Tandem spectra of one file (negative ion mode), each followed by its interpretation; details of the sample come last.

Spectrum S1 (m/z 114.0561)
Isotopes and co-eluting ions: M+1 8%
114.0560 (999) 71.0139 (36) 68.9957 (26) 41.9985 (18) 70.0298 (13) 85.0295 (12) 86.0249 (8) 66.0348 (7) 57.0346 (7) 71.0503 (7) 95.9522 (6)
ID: Composition C5H8NO2-; not identified further. Estimated probability 1.00. It comes off at 337 s. CE 30.
Fragment ions: m/z 41.9985 CNO-; m/z 57.0346 C3H5O-; m/z 66.0348 C4H4N-; m/z 70.0298 C3H4NO-; m/z 71.0139 C3H3O2-; m/z 71.0503 C4H7O-; m/z 85.0295 C4H5O2-; m/z 86.0249 C3H4NO2-; m/z 114.0560 precursor

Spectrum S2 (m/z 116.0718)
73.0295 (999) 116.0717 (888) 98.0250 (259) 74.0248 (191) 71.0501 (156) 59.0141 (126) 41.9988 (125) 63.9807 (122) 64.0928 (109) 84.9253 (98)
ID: C5H10NO2-; most likely C5H11NO2 as [M-H]-. No structure assigned. Class: Carboxylic acids and derivatives. Estimated probability 0.92. It comes off at 337 s. CE 30.
Fragment ions: m/z 41.9988 CNO-; m/z 59.0141 C2H3O2-; m/z 71.0501 C4H7O-; m/z 73.0295 C3H5O2-; m/z 74.0248 C2H4NO2-; m/z 116.0717 precursor

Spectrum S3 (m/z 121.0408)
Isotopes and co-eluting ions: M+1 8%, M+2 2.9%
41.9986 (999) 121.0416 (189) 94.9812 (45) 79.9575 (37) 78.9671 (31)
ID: Composition C6H5N2O-; not identified further. Estimated probability 0.99. It comes off at 337 s. CE 30.
Ranked candidates for C6H6N2O [M-H]-: Nicotinamide, NC(=O)c1cccnc1: 0.29; something else: 0.71
Fragment ions: m/z 41.9986 CNO-; m/z 121.0416 precursor

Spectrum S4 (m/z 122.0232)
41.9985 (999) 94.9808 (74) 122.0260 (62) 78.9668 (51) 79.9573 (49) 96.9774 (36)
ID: Composition C6H4NO2-; not identified further. Estimated probability 0.91. It comes off at 338 s. CE 30.
Ranked candidates for C6H5NO2 [M-H]-: nicotinic acid, O=C(O)c1cccnc1: 0.07; 2-hydroxy-4-iminocyclohexa-2,5-dien-1-one, N=C1C=CC(=O)C(O)=C1: 0.03; Isonicotinic acid, O=C(O)c1ccncc1: 0.03; something else: 0.87
Fragment ions: m/z 41.9985 CNO-; m/z 122.0260 precursor

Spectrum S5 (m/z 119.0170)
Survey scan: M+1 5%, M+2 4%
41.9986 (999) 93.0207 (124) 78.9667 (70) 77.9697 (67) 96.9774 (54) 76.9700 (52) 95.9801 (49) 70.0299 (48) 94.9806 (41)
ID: No confident match or formula. It comes off at 339 s. CE 30.

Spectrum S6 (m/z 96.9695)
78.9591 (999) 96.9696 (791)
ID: Composition H2O4P-; not identified further. May be an in-source fragment. Estimated probability 0.98. It comes off at 340 s. CE 30.
Fragment ions: m/z 78.9591 O3P-; m/z 96.9696 precursor

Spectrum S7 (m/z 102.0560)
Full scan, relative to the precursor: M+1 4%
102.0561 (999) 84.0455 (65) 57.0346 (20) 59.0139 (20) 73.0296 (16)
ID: C4H8NO2-; most likely C4H9NO2 as [M-H]-. No structure assigned. Estimated probability 0.96. It comes off at 340 s. CE 30.
Ranked candidates for C4H9NO2 [M-H]-: gamma-Aminobutyric acid, NCCCC(=O)O: 0.14; something else: 0.86
Fragment ions: m/z 57.0346 C3H5O-; m/z 59.0139 C2H3O2-; m/z 73.0296 C3H5O2-; m/z 84.0455 C4H6NO-; m/z 102.0561 precursor

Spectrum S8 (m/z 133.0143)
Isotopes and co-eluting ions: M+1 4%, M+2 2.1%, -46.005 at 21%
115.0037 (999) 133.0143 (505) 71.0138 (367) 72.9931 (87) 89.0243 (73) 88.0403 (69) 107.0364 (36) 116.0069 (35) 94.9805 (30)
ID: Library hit: Malic acid; C4H6O5; [M-H]-; O=C(O)CC(O)C(=O)O. It comes off at 341 s. CE 30.
Fragment ions: m/z 71.0138 C3H3O2-; m/z 72.9931 C2HO3-; m/z 89.0243 C3H5O3-; m/z 115.0037 C4H3O4-; m/z 133.0143 precursor

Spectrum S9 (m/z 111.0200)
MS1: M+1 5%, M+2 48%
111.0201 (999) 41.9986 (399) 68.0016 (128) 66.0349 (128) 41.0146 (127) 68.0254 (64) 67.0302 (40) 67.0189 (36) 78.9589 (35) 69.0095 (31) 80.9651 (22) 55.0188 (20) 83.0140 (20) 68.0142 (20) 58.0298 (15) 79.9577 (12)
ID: C4H3N2O2-; most likely C4H4N2O2 as [M-H]-. No structure assigned. Estimated probability 0.99. It comes off at 342 s. CE 30.
Ranked candidates for C4H4N2O2 [M-H]-: Uracil, O=c1cc[nH]c(=O)[nH]1: 0.23; 5-methylimidazole-2,4-dione, CC1=NC(=O)NC1=O: 0.08; something else: 0.69
Fragment ions: m/z 41.9986 CNO-; m/z 55.0188 C3H3O-; m/z 67.0302 C3H3N2-; m/z 68.0016 C2N2O-•; m/z 68.0142 C3H2NO-; m/z 69.0095 C2HN2O-; m/z 111.0201 precursor

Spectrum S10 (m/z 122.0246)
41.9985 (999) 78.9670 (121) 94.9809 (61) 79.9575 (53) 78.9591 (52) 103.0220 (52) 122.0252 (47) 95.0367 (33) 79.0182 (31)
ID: C6H4NO2-; most likely C6H5NO2 as [M-H]-. No structure assigned. Estimated probability 0.98. It comes off at 342 s. CE 30.
Ranked candidates for C6H5NO2 [M-H]-: nicotinic acid, O=C(O)c1cccnc1: 0.15; Isonicotinic acid, O=C(O)c1ccncc1: 0.12; Picolinic acid, O=C(O)c1ccccn1: 0.05; something else: 0.68
Fragment ions: m/z 41.9985 CNO-; m/z 122.0252 precursor

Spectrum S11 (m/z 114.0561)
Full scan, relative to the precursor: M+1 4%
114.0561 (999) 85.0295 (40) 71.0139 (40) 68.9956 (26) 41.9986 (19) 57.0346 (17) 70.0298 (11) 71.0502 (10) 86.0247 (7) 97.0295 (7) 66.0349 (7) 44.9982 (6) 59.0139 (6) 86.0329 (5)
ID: Composition C5H8NO2-; not identified further. Estimated probability 1.00. It comes off at 342 s. CE 30.
Fragment ions: m/z 41.9986 CNO-; m/z 44.9982 CHO2-; m/z 57.0346 C3H5O-; m/z 59.0139 C2H3O2-; m/z 66.0349 C4H4N-; m/z 70.0298 C3H4NO-; m/z 71.0139 C3H3O2-; m/z 71.0502 C4H7O-; m/z 85.0295 C4H5O2-; m/z 86.0247 C3H4NO2-; m/z 97.0295 C5H5O2-; m/z 114.0561 precursor

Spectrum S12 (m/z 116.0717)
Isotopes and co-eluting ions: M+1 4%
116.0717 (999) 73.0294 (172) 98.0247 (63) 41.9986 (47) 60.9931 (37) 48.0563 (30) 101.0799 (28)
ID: C5H10NO2-; most likely C5H11NO2 as [M-H]-. No structure assigned. Estimated probability 0.95. It comes off at 342 s. CE 30.
Fragment ions: m/z 41.9986 CNO-; m/z 73.0294 C3H5O2-; m/z 116.0717 precursor

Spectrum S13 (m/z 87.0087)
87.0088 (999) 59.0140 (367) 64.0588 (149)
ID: Composition C3H3O3-; not identified further. May be an in-source fragment. Estimated probability 0.94. It comes off at 343 s. CE 30.
Fragment ions: m/z 59.0140 C2H3O2-; m/z 87.0088 precursor

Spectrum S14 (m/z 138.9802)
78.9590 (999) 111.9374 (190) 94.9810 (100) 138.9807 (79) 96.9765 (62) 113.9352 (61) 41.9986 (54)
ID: Composition C2H4O5P-; not identified further. Estimated probability 1.00. It comes off at 343 s. CE 30.
Fragment ions: m/z 78.9590 O3P-; m/z 138.9807 precursor

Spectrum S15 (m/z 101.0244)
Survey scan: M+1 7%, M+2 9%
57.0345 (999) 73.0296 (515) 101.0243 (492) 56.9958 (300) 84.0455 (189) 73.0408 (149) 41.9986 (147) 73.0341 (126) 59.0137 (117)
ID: Composition C4H5O3-; not identified further. May be an in-source fragment. Estimated probability 0.94. It comes off at 344 s. CE 30.
Fragment ions: m/z 57.0345 C3H5O-; m/z 59.0137 C2H3O2-; m/z 73.0296 C3H5O2-; m/z 101.0243 precursor

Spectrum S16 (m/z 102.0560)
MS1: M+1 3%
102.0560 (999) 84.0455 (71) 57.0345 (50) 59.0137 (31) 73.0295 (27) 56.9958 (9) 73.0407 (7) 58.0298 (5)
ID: Composition C4H8NO2-; not identified further. Estimated probability 1.00. It comes off at 345 s. CE 30.
Fragment ions: m/z 57.0345 C3H5O-; m/z 58.0298 C2H4NO-; m/z 59.0137 C2H3O2-; m/z 73.0295 C3H5O2-; m/z 84.0455 C4H6NO-; m/z 102.0560 precursor

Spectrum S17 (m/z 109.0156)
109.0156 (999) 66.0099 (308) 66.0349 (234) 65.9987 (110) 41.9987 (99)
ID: Composition C3HN4O-; not identified further. Estimated probability 0.99. It comes off at 345 s. CE 30.
Fragment ions: m/z 41.9987 CNO-; m/z 109.0156 precursor

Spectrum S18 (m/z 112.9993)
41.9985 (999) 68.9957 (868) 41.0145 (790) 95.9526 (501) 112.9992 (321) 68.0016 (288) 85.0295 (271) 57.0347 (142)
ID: C3HN2O3-; most likely C3H2N2O3 as [M-H]-. No structure assigned. Estimated probability 0.97. It comes off at 346 s. CE 30.
Ranked candidates for C3H2N2O3 [M-H]-: Parabanic acid, O=C1NC(=O)C(=O)N1: 0.20; 5-imino-1,3-oxazolidine-2,4-dione, N=C1OC(=O)NC1=O: 0.05; something else: 0.75
Fragment ions: m/z 41.9985 CNO-; m/z 68.0016 C2N2O-•; m/z 112.9992 precursor

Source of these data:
Mass spectrometer: Thermo Orbitrap Exploris 120
Study design: Untargeted metabolomics of wild-type and CRISPR TIGAR-knockout HT-29 Cl.16E goblet-like colon cells grown in bicarbonate-free DMEM with dialyzed serum. The design compares knockout with wild type, three biological replicates each, to see effects on the pentose phosphate pathway.
Run details: run type: pooled QC; material: Tumor cells; chromatography: HILIC; ACQUITY UPLC BEH Amide (150 x 2.1 mm, 1.7 μm)
Data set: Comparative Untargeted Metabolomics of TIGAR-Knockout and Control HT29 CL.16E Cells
